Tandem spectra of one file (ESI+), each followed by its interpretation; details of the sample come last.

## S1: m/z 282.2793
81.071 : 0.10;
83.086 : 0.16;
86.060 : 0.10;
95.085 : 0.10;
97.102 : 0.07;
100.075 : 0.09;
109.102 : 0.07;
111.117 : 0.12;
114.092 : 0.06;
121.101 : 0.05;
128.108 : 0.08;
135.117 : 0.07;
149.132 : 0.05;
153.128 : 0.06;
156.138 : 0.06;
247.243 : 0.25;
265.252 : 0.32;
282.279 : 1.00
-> Ion formula C18H36NO+; adduct and structure open. Possibly formed in the source. RT 356 s.
Fragment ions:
  282.279 = C18H36NO+ (precursor)
  265.252 = C18H33O+ (NH3 lost)
  247.243 = C18H31+ (H2O + NH3 lost)
  156.138 = C9H18NO+
  153.128 = C10H17O+
  149.132 = C11H17+
  135.117 = C10H15+
  128.108 = C7H14NO+
  121.101 = C9H13+
  114.092 = C6H12NO+
  111.117 = C8H15+
  100.075 = C5H10NO+
  97.102 = C7H13+
  95.085 = C7H11+
  86.060 = C4H8NO+
  83.086 = C6H11+
  81.071 = C6H9+

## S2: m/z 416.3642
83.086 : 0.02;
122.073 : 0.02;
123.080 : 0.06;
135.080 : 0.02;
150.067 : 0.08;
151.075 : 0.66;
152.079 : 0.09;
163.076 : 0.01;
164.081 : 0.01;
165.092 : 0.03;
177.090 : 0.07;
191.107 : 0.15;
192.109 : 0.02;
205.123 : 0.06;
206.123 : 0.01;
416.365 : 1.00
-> No annotation. RT 531 s.

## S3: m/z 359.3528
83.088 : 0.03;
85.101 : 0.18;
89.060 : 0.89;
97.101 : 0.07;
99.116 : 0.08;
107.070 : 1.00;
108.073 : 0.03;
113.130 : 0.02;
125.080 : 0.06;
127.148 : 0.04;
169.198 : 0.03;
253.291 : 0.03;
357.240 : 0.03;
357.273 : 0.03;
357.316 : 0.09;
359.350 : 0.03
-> C22H47O3+; most likely C22H46O3 as [M+H]+. No structure assigned. RT 452 s.
Possible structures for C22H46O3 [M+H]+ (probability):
  2-(2-octadecoxyethoxy)ethanol, CCCCCCCCCCCCCCCCCCOCCOCCO, p=42%
  2-[2-(16-methylheptadecoxy)ethoxy]ethanol, CC(C)CCCCCCCCCCCCCCCOCCOCCO, p=6%
  other, p=52%
Fragment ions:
  359.350 = C22H47O3+ (precursor)
  127.148 = C9H19+
  107.070 = C4H11O3+
  97.101 = C7H13+
  85.101 = C6H13+

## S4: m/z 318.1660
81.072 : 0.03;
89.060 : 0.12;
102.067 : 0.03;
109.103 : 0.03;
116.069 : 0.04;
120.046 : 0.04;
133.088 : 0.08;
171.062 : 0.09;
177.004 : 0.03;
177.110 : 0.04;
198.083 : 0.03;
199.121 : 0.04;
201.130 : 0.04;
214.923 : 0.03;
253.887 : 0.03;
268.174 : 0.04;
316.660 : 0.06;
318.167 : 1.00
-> Not annotated. RT 122 s.

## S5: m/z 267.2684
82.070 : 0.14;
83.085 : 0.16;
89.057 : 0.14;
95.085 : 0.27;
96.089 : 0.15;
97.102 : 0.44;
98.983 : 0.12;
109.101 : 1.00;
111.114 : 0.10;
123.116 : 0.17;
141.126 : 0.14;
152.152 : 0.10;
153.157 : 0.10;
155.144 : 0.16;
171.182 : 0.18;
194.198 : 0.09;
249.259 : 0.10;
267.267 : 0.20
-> C18H35O+; most likely C18H34O as [M+H]+. No structure assigned. RT 517 s.
Fragment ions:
  267.267 = C18H35O+ (precursor)
  155.144 = C10H19O+
  123.116 = C9H15+
  109.101 = C8H13+
  97.102 = C7H13+
  95.085 = C7H11+
  83.085 = C6H11+

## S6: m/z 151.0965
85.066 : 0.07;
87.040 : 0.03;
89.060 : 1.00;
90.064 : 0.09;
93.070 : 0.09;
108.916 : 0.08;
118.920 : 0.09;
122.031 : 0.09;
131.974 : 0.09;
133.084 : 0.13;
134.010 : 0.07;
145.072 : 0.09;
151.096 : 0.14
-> C6H15O4+; most likely C6H14O4 as [M+H]+. No structure assigned. RT 138 s.
Possible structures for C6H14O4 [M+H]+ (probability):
  Triethylene glycol, OCCOCCOCCO, p=32%
  other, p=68%
Fragment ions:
  151.096 = C6H15O4+ (precursor)
  89.060 = C4H9O2+ (C2H6O2 lost)

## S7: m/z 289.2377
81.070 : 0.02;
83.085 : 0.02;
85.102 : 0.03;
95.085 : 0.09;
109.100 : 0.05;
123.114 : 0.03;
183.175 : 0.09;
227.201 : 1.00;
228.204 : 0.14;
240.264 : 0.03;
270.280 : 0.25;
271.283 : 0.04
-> Ion formula C16H33O4+; adduct and structure open. This ion alone may not settle the call. RT 284 s.
Fragment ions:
  227.201 = C14H27O2+ (C2H6O2 lost)
  183.175 = C12H23O+
  109.100 = C8H13+
  95.085 = C7H11+

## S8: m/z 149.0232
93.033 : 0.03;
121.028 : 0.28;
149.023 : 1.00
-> Ion formula C8H5O3+; adduct and structure open. RT 441 s.
Fragment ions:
  149.023 = C8H5O3+ (precursor)
  121.028 = C7H5O2+ (CO lost)
  93.033 = C6H5O+ (C2O2 lost)

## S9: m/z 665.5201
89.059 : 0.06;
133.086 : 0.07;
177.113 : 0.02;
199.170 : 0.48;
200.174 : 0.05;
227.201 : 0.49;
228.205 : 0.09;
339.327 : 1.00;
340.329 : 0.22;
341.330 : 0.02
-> Ion formula C36H73O10+; adduct and structure open. Likely class: Fatty Acyls. RT 421 s.
Fragment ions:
  339.327 = C22H43O2+
  227.201 = C14H27O2+
  199.170 = C12H23O2+

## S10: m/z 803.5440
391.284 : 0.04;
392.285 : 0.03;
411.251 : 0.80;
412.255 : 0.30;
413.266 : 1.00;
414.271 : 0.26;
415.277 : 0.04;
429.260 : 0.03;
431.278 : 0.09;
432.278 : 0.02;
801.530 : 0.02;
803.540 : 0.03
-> Ion formula C48H76NaO8+; adduct and structure open. Likely class: Steroids and steroid derivatives. RT 215 s.
Fragment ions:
  803.540 = C48H76NaO8+ (precursor)
  413.266 = C24H38NaO4+
  411.251 = C24H36NaO4+

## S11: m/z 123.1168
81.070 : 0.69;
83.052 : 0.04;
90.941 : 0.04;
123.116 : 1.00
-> Ion formula C9H15+; adduct and structure open. RT 204 s.
Fragment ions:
  123.116 = C9H15+ (precursor)
  81.070 = C6H9+ (C3H6 lost)

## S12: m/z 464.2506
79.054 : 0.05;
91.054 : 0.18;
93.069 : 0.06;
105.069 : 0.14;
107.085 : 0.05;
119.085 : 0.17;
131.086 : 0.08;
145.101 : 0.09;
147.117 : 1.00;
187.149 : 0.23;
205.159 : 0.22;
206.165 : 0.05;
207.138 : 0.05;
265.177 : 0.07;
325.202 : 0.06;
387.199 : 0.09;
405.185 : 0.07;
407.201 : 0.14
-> C21H38NO10+; most likely C21H34O10 as [M+NH4]+. No structure assigned. RT 194 s.
Fragment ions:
  207.138 = C13H19O2+
  205.159 = C14H21O+
  187.149 = C14H19+
  147.117 = C11H15+
  145.101 = C11H13+
  131.086 = C10H11+
  119.085 = C9H11+
  107.085 = C8H11+
  93.069 = C7H9+
  91.054 = C7H7+
  79.054 = C6H7+

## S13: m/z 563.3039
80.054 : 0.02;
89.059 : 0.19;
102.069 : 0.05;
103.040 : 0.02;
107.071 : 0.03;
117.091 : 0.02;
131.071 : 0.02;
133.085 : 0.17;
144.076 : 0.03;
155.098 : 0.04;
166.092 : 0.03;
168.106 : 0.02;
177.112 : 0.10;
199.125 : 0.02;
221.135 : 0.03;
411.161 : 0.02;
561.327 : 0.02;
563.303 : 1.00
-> C25H48NaO12+; most likely C25H48O12 as [M+Na]+. No structure assigned. This ion alone may not settle the call. RT 164 s.
Fragment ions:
  563.303 = C25H48NaO12+ (precursor)
  177.112 = C8H17O4+
  133.085 = C6H13O3+
  131.071 = C6H11O3+
  117.091 = C6H13O2+
  107.071 = C4H11O3+
  103.040 = C4H7O3+
  89.059 = C4H9O2+

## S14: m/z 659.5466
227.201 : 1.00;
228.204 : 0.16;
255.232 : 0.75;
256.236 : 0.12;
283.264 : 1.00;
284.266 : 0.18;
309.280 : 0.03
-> Ion formula C38H75O8+; adduct and structure open. This ion alone may not settle the call. RT 533 s.
Fragment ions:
  283.264 = C18H35O2+
  255.232 = C16H31O2+
  227.201 = C14H27O2+

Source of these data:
Source: Homo sapiens
Instrument: maXis
Extract: 90% ethanol
Material: feces (swab extract)
Data set: AMG 500 09202016
